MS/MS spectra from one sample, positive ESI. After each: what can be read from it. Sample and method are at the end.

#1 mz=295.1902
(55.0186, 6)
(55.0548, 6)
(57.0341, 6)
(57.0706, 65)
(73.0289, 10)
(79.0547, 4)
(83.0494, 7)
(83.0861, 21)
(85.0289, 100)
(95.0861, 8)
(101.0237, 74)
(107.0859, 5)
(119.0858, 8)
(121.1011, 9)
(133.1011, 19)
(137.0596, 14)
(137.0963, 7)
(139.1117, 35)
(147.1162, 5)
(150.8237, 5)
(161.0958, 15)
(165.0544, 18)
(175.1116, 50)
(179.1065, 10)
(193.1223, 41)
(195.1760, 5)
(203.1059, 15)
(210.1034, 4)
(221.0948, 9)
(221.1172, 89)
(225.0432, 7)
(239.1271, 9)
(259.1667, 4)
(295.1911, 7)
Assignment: Ion C17H27O4+, likely [M+H]+ of C17H26O4; structure open. Observed at 4.9 min.
Assigned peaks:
  295.1911 = precursor
  221.1172 = C13H17O3+ (loss of C4H10O)
  193.1223 = C12H17O2+
  179.1065 = C11H15O2+
  175.1116 = C12H15O+
  165.0544 = C9H9O3+
  161.0958 = C11H13O+
  147.1162 = C11H15+
  139.1117 = C9H15O+
  137.0963 = C9H13O+
  137.0596 = C8H9O2+
  133.1011 = C10H13+
  121.1011 = C9H13+
  119.0858 = C9H11+
  107.0859 = C8H11+
  101.0237 = C4H5O3+
  95.0861 = C7H11+
  85.0289 = C4H5O2+
  83.0861 = C6H11+
  83.0494 = C5H7O+
  73.0289 = C3H5O2+
  57.0706 = C4H9+
  57.0341 = C3H5O+
  55.0548 = C4H7+
  55.0186 = C3H3O+

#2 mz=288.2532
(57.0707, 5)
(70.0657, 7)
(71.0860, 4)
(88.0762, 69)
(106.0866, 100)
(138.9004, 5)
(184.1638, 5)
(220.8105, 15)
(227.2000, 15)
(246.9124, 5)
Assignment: [M+H]+, C16H33NO3, CCCCCCCCCCCC(=O)N(CCO)CCO, Lauryl diethanolamide [level 2] The spectrum does not place double bonds or branches. Observed at 5.0 min.
Assigned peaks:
  106.0866 = C4H12NO2+
  88.0762 = C4H10NO+
  71.0860 = C5H11+
  70.0657 = C4H8N+
  57.0707 = C4H9+

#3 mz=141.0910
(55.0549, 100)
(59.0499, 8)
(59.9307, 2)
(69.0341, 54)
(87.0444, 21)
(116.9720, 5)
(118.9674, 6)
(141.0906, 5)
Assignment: The ion is C8H13O2+. Observed at 5.0 min.
Assigned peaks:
  141.0906 = precursor
  87.0444 = C4H7O2+ (loss of C4H6)
  69.0341 = C4H5O+ (loss of C4H8O)
  59.0499 = C3H7O+ (loss of C5H6O)
  55.0549 = C4H7+ (loss of C4H6O2)

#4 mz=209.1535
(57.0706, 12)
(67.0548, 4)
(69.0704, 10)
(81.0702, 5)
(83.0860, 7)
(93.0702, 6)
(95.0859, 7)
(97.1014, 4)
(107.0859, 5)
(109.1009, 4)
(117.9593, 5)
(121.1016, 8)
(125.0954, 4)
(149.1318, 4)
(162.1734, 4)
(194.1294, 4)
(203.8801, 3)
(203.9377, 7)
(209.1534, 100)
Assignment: The ion is C13H21O2+. Observed at 5.0 min.
Assigned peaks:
  209.1534 = precursor
  125.0954 = C8H13O+ (loss of C5H8O)
  121.1016 = C9H13+ (loss of C4H8O2)
  109.1009 = C8H13+
  107.0859 = C8H11+
  97.1014 = C7H13+
  95.0859 = C7H11+
  93.0702 = C7H9+
  83.0860 = C6H11+
  81.0702 = C6H9+
  69.0704 = C5H9+
  67.0548 = C5H7+
  57.0706 = C4H9+

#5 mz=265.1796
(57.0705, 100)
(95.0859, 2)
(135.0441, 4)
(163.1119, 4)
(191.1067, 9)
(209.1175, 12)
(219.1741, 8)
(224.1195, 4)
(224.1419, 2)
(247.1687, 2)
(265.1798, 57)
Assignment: Ion C16H25O3+, likely [M+H]+ of C16H24O3; structure open. Observed at 5.0 min.
Possible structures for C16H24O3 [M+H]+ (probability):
  2-(3,5-ditert-butyl-4-hydroxyphenyl)acetic acid, CC(C)(C)c1cc(CC(=O)O)cc(C(C)(C)C)c1O: 16%
  1-(3,5-ditert-butyl-4-hydroxyphenyl)-2-hydroxyethanone, CC(C)(C)c1cc(C(=O)CO)cc(C(C)(C)C)c1O (in silico): 3%
  none of these: 81%
Assigned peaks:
  265.1798 = precursor
  219.1741 = C15H23O+ (loss of CH2O2)
  209.1175 = C12H17O3+ (loss of C4H8)
  191.1067 = C12H15O2+ (loss of C4H10O)
  163.1119 = C11H15O+
  57.0705 = C4H9+

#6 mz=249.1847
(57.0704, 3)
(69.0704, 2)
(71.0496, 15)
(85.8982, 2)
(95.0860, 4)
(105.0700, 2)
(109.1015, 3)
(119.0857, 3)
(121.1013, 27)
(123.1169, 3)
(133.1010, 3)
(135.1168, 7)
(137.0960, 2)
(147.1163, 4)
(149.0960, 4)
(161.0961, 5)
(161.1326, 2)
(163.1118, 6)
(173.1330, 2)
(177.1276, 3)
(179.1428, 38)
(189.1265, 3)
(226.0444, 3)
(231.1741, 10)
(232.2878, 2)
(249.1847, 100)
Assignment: Ion C16H25O2+, likely [M+H]+ of C16H24O2; structure open. Observed at 5.1 min.
Assigned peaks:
  249.1847 = precursor
  231.1741 = C16H23O+ (loss of H2O)
  179.1428 = C12H19O+ (loss of C4H6O)
  177.1276 = C12H17O+ (loss of C4H8O)
  173.1330 = C13H17+ (loss of C3H8O2)
  163.1118 = C11H15O+ (loss of C5H10O)
  161.1326 = C12H17+ (loss of C4H8O2)
  161.0961 = C11H13O+ (loss of C5H12O)
  149.0960 = C10H13O+
  147.1163 = C11H15+
  137.0960 = C9H13O+
  135.1168 = C10H15+
  133.1010 = C10H13+
  123.1169 = C9H15+
  121.1013 = C9H13+
  119.0857 = C9H11+
  109.1015 = C8H13+
  105.0700 = C8H9+
  95.0860 = C7H11+
  71.0496 = C4H7O+
  69.0704 = C5H9+
  57.0704 = C4H9+

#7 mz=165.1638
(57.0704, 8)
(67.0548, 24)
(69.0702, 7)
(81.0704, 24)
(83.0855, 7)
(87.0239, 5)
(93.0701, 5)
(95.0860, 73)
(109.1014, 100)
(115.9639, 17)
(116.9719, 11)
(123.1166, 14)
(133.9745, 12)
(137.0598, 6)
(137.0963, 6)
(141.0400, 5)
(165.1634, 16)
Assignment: The ion is C12H21+. Observed at 5.1 min.
Assigned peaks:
  165.1634 = precursor
  123.1166 = C9H15+ (loss of C3H6)
  109.1014 = C8H13+ (loss of C4H8)
  95.0860 = C7H11+ (loss of C5H10)
  93.0701 = C7H9+ (loss of C5H12)
  83.0855 = C6H11+ (loss of C6H10)
  81.0704 = C6H9+ (loss of C6H12)
  69.0702 = C5H9+ (loss of C7H12)
  67.0548 = C5H7+ (loss of C7H14)
  57.0704 = C4H9+

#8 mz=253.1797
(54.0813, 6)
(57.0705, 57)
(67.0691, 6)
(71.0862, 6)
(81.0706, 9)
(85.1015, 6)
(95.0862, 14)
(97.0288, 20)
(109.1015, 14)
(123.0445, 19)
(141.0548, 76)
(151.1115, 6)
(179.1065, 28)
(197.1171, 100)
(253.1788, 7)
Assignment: Ion C15H25O3+, likely [M+H]+ of C15H24O3; structure open. Observed at 5.2 min.
Possible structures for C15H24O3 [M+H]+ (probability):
  5,7-ditert-butyl-8-oxabicyclo[3.2.1]octane-3,6-dione, CC(C)(C)C1C(=O)C2(C(C)(C)C)CC(=O)CC1O2: 9%
  CC(C)(C)CC(=O)C=CC=CC(=O)OC(C)(C)C (in silico): 4%
  none of these: 87%
Assigned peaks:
  253.1788 = precursor
  197.1171 = C11H17O3+ (loss of C4H8)
  179.1065 = C11H15O2+ (loss of C4H10O)
  151.1115 = C10H15O+
  141.0548 = C7H9O3+
  123.0445 = C7H7O2+
  109.1015 = C8H13+
  97.0288 = C5H5O2+
  95.0862 = C7H11+
  85.1015 = C6H13+
  81.0706 = C6H9+
  71.0862 = C5H11+
  57.0705 = C4H9+

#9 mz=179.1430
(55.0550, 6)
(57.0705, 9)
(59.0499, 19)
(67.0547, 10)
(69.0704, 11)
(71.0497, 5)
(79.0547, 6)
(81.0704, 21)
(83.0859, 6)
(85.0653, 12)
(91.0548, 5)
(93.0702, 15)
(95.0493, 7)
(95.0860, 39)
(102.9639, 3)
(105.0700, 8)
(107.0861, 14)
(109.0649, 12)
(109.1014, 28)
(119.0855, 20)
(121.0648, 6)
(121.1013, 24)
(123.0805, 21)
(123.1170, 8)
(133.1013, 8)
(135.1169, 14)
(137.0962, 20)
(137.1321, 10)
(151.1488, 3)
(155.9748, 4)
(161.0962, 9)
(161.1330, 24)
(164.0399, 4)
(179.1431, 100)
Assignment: The ion is C12H19O+. Observed at 5.2 min.
Assigned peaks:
  179.1431 = precursor
  161.1330 = C12H17+ (loss of H2O)
  151.1488 = C11H19+ (loss of CO)
  137.1321 = C10H17+ (loss of C2H2O)
  137.0962 = C9H13O+ (loss of C3H6)
  135.1169 = C10H15+ (loss of C2H4O)
  133.1013 = C10H13+ (loss of C2H6O)
  123.1170 = C9H15+ (loss of C3H4O)
  123.0805 = C8H11O+ (loss of C4H8)
  121.1013 = C9H13+ (loss of C3H6O)
  121.0648 = C8H9O+ (loss of C4H10)
  119.0855 = C9H11+ (loss of C3H8O)
  109.1014 = C8H13+ (loss of C4H6O)
  109.0649 = C7H9O+ (loss of C5H10)
  107.0861 = C8H11+ (loss of C4H8O)
  105.0700 = C8H9+ (loss of C4H10O)
  95.0860 = C7H11+ (loss of C5H8O)
  95.0493 = C6H7O+ (loss of C6H12)
  93.0702 = C7H9+ (loss of C5H10O)
  91.0548 = C7H7+ (loss of C5H12O)
  85.0653 = C5H9O+ (loss of C7H10)
  83.0859 = C6H11+ (loss of C6H8O)
  81.0704 = C6H9+ (loss of C6H10O)
  79.0547 = C6H7+
  71.0497 = C4H7O+
  69.0704 = C5H9+
  67.0547 = C5H7+
  59.0499 = C3H7O+
  57.0705 = C4H9+
  55.0550 = C4H7+

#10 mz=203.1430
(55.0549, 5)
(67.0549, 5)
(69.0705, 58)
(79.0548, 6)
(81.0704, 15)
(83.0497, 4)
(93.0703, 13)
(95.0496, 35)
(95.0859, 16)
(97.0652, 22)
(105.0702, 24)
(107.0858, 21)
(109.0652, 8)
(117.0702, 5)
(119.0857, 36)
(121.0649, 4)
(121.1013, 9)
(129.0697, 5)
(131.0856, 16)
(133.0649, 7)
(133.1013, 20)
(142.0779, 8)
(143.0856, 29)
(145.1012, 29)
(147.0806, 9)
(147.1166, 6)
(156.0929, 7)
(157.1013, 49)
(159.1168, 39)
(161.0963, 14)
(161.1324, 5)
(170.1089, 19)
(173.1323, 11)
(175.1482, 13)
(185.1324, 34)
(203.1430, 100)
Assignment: The ion is C14H19O+. Observed at 5.2 min.
Assigned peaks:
  203.1430 = precursor
  185.1324 = C14H17+ (loss of H2O)
  175.1482 = C13H19+ (loss of CO)
  173.1323 = C13H17+ (loss of CH2O)
  170.1089 = C13H14+•
  161.1324 = C12H17+ (loss of C2H2O)
  161.0963 = C11H13O+ (loss of C3H6)
  159.1168 = C12H15+ (loss of C2H4O)
  157.1013 = C12H13+ (loss of C2H6O)
  156.0929 = C12H12+•
  147.1166 = C11H15+ (loss of C3H4O)
  147.0806 = C10H11O+ (loss of C4H8)
  145.1012 = C11H13+ (loss of C3H6O)
  143.0856 = C11H11+ (loss of C3H8O)
  142.0779 = C11H10+•
  133.1013 = C10H13+ (loss of C4H6O)
  133.0649 = C9H9O+ (loss of C5H10)
  131.0856 = C10H11+ (loss of C4H8O)
  129.0697 = C10H9+ (loss of C4H10O)
  121.1013 = C9H13+ (loss of C5H6O)
  121.0649 = C8H9O+ (loss of C6H10)
  119.0857 = C9H11+ (loss of C5H8O)
  117.0702 = C9H9+ (loss of C5H10O)
  109.0652 = C7H9O+ (loss of C7H10)
  107.0858 = C8H11+ (loss of C6H8O)
  105.0702 = C8H9+ (loss of C6H10O)
  97.0652 = C6H9O+
  95.0859 = C7H11+
  95.0496 = C6H7O+
  93.0703 = C7H9+
  83.0497 = C5H7O+
  81.0704 = C6H9+
  79.0548 = C6H7+
  69.0705 = C5H9+
  67.0549 = C5H7+
  55.0549 = C4H7+

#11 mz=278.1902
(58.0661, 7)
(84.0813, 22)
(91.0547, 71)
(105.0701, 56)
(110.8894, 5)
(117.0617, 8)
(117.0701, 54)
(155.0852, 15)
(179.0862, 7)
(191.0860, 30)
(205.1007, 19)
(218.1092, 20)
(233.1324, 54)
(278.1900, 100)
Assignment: The ion is C20H24N+. Observed at 5.2 min.
Assigned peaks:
  278.1900 = precursor
  233.1324 = C18H17+ (loss of C2H7N)
  218.1092 = C17H14+•
  205.1007 = C16H13+ (loss of C4H11N)
  191.0860 = C15H11+ (loss of C5H13N)
  179.0862 = C14H11+ (loss of C6H13N)
  155.0852 = C12H11+
  117.0701 = C9H9+
  105.0701 = C8H9+
  91.0547 = C7H7+
  84.0813 = C5H10N+
  58.0661 = C3H8N+

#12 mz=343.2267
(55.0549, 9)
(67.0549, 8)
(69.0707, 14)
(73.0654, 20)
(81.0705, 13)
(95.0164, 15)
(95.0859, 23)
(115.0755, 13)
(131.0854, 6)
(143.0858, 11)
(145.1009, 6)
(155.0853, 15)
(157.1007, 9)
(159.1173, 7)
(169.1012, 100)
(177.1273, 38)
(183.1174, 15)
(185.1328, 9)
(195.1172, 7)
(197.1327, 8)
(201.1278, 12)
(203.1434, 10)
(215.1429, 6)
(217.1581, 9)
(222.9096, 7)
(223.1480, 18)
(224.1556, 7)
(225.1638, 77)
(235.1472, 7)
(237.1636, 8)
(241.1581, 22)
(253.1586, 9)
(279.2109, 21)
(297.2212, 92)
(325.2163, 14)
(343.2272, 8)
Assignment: The ion is C22H31O3+. Observed at 5.2 min.
Assigned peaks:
  343.2272 = precursor
  325.2163 = C22H29O2+ (loss of H2O)
  297.2212 = C21H29O+ (loss of CH2O2)
  279.2109 = C21H27+ (loss of CH2O2 + H2O)
  253.1586 = C18H21O+ (loss of C4H10O2)
  237.1636 = C18H21+
  225.1638 = C17H21+
  223.1480 = C17H19+
  215.1429 = C15H19O+
  203.1434 = C14H19O+
  201.1278 = C14H17O+
  197.1327 = C15H17+
  195.1172 = C15H15+
  185.1328 = C14H17+
  183.1174 = C14H15+
  177.1273 = C12H17O+
  169.1012 = C13H13+
  159.1173 = C12H15+
  157.1007 = C12H13+
  155.0853 = C12H11+
  145.1009 = C11H13+
  143.0858 = C11H11+
  131.0854 = C10H11+
  115.0755 = C6H11O2+
  95.0859 = C7H11+
  81.0705 = C6H9+
  73.0654 = C4H9O+
  69.0707 = C5H9+
  67.0549 = C5H7+
  55.0549 = C4H7+

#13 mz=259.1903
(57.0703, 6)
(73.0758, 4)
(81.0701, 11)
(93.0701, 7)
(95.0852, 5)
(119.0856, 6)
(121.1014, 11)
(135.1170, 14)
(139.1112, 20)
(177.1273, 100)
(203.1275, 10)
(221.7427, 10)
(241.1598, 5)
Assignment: Ion C14H27O4+, likely [M+H]+ of C14H26O4; structure open. Observed at 5.2 min.
Possible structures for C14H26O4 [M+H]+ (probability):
  10-(2-methylpropoxy)-10-oxodecanoic acid, CC(C)COC(=O)CCCCCCCCC(=O)O (in silico): 6%
  Tetradecanedioic acid, O=C(O)CCCCCCCCCCCCC(=O)O: 5%
  O=C(O)CCCCCCCCC(=O)CCCCO (in silico): 3%
  none of these: 86%
Assigned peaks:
  203.1275 = C10H19O4+ (loss of C4H8)
  177.1273 = C12H17O+ (loss of C2H10O3)
  139.1112 = C9H15O+
  135.1170 = C10H15+
  121.1014 = C9H13+
  119.0856 = C9H11+
  95.0852 = C7H11+
  93.0701 = C7H9+
  81.0701 = C6H9+
  57.0703 = C4H9+

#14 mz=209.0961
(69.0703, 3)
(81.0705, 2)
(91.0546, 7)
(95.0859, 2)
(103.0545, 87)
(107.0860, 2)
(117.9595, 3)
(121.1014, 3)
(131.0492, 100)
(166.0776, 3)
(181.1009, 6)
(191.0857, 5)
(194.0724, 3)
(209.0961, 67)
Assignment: Ion C15H13O+, likely [M+H]+ of C15H12O; structure open. Observed at 5.3 min.
Possible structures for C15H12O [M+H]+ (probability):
  Chalcone, O=C(C=Cc1ccccc1)c1ccccc1: 9%
  3,3-diphenylprop-1-en-1-one, O=C=CC(c1ccccc1)c1ccccc1: 8%
  none of these: 83%
Assigned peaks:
  209.0961 = precursor
  191.0857 = C15H11+ (loss of H2O)
  181.1009 = C14H13+ (loss of CO)
  131.0492 = C9H7O+ (loss of C6H6)
  103.0545 = C8H7+
  91.0546 = C7H7+

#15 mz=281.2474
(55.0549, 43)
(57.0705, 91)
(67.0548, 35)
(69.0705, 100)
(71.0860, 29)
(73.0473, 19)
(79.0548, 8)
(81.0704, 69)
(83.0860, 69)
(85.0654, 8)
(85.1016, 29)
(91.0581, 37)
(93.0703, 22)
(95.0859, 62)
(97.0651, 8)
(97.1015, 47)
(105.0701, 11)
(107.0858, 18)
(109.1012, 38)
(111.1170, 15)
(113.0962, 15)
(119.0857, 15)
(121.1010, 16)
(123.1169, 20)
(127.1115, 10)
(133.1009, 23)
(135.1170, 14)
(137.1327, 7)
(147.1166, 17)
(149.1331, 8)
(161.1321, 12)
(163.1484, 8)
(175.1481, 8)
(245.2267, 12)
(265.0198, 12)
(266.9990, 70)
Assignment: The ion is C18H33O2+. Likely class: Fatty Acyls. Observed at 5.3 min.
Assigned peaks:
  245.2267 = C18H29+ (loss of 2 H2O)
  163.1484 = C12H19+
  149.1331 = C11H17+
  147.1166 = C11H15+
  137.1327 = C10H17+
  135.1170 = C10H15+
  133.1009 = C10H13+
  127.1115 = C8H15O+
  123.1169 = C9H15+
  121.1010 = C9H13+
  119.0857 = C9H11+
  113.0962 = C7H13O+
  111.1170 = C8H15+
  109.1012 = C8H13+
  107.0858 = C8H11+
  105.0701 = C8H9+
  97.1015 = C7H13+
  97.0651 = C6H9O+
  95.0859 = C7H11+
  93.0703 = C7H9+
  85.1016 = C6H13+
  85.0654 = C5H9O+
  83.0860 = C6H11+
  81.0704 = C6H9+
  79.0548 = C6H7+
  71.0860 = C5H11+
  69.0705 = C5H9+
  67.0548 = C5H7+
  57.0705 = C4H9+
  55.0549 = C4H7+

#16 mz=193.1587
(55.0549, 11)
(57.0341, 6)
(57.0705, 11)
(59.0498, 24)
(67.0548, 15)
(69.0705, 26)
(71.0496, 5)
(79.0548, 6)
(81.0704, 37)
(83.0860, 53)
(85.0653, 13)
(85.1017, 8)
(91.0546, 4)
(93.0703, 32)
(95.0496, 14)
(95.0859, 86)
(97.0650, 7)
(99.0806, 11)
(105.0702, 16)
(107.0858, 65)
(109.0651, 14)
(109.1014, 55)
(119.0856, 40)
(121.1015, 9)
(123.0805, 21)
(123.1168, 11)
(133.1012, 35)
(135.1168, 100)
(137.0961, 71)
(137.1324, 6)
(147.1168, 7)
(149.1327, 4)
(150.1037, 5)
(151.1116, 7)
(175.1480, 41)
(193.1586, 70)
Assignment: Ion C13H21O+, likely [M+H]+ of C13H20O; structure open. Observed at 5.3 min.
Possible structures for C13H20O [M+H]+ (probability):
  beta-ionone, CC(=O)C=CC1=C(C)CCCC1(C)C: 29%
  2-methyl-3-(2,6,6-trimethylcyclohex-2-en-1-yl)prop-2-enal, CC(C=O)=CC1C(C)=CCCC1(C)C: 4%
  3a,6-dimethyl-6a-propan-2-yl-3,4-dihydro-1H-pentalen-2-one, CC1=CCC2(C)CC(=O)CC12C(C)C: 4%
  CC(C)=C1CCC2(C)CC(=O)CC12C: 3%
  none of these: 60%
Assigned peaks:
  193.1586 = precursor
  175.1480 = C13H19+ (loss of H2O)
  151.1116 = C10H15O+ (loss of C3H6)
  149.1327 = C11H17+ (loss of C2H4O)
  147.1168 = C11H15+ (loss of C2H6O)
  137.1324 = C10H17+ (loss of C3H4O)
  137.0961 = C9H13O+ (loss of C4H8)
  135.1168 = C10H15+ (loss of C3H6O)
  133.1012 = C10H13+ (loss of C3H8O)
  123.1168 = C9H15+ (loss of C4H6O)
  123.0805 = C8H11O+ (loss of C5H10)
  121.1015 = C9H13+ (loss of C4H8O)
  119.0856 = C9H11+ (loss of C4H10O)
  109.1014 = C8H13+ (loss of C5H8O)
  109.0651 = C7H9O+ (loss of C6H12)
  107.0858 = C8H11+ (loss of C5H10O)
  105.0702 = C8H9+ (loss of C5H12O)
  99.0806 = C6H11O+ (loss of C7H10)
  97.0650 = C6H9O+ (loss of C7H12)
  95.0859 = C7H11+ (loss of C6H10O)
  95.0496 = C6H7O+ (loss of C7H14)
  93.0703 = C7H9+
  91.0546 = C7H7+
  85.1017 = C6H13+
  85.0653 = C5H9O+
  83.0860 = C6H11+
  81.0704 = C6H9+
  79.0548 = C6H7+
  71.0496 = C4H7O+
  69.0705 = C5H9+
  67.0548 = C5H7+
  59.0498 = C3H7O+
  57.0705 = C4H9+
  57.0341 = C3H5O+
  55.0549 = C4H7+

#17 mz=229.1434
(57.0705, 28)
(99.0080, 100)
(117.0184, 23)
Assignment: Ion C12H21O4+, likely [M+H]+ of C12H20O4; structure open. Likely class: Fatty Acyls. Observed at 5.3 min.
Possible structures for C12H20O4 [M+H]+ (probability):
  bis(2-methylpropyl) (E)-but-2-enedioate, CC(C)COC(=O)C=CC(=O)OCC(C)C: 30%
  Dibutyl maleate, CCCCOC(=O)C=CC(=O)OCCCC: 29%
  bis(2-methylpropyl) 2-methylidenepropanedioate, C=C(C(=O)OCC(C)C)C(=O)OCC(C)C: 5%
  none of these: 36%
Assigned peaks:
  117.0184 = C4H5O4+
  99.0080 = C4H3O3+
  57.0705 = C4H9+

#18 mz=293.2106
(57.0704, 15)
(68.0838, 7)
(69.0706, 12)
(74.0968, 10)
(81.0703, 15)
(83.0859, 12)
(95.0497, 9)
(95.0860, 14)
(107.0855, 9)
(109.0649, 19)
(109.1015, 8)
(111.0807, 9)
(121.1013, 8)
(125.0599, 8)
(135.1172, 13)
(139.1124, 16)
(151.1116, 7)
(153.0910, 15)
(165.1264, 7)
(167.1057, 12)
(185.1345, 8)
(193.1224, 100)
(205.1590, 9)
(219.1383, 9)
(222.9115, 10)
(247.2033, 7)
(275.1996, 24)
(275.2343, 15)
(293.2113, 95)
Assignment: Ion formula probably C18H29O3+. Observed at 5.4 min.
Assigned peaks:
  293.2113 = precursor
  219.1383 = C14H19O2+ (loss of C4H10O)
  205.1590 = C14H21O+ (loss of C4H8O2)
  193.1224 = C12H17O2+
  153.0910 = C9H13O2+
  151.1116 = C10H15O+
  139.1124 = C9H15O+
  135.1172 = C10H15+
  125.0599 = C7H9O2+
  121.1013 = C9H13+
  111.0807 = C7H11O+
  109.1015 = C8H13+
  109.0649 = C7H9O+
  107.0855 = C8H11+
  95.0860 = C7H11+
  95.0497 = C6H7O+
  83.0859 = C6H11+
  81.0703 = C6H9+
  69.0706 = C5H9+
  57.0704 = C4H9+

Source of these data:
MS platform: Q Exactive HF
Preparation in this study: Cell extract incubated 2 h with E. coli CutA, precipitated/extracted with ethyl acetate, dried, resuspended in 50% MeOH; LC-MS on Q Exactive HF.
Run type: pooled QC
Study: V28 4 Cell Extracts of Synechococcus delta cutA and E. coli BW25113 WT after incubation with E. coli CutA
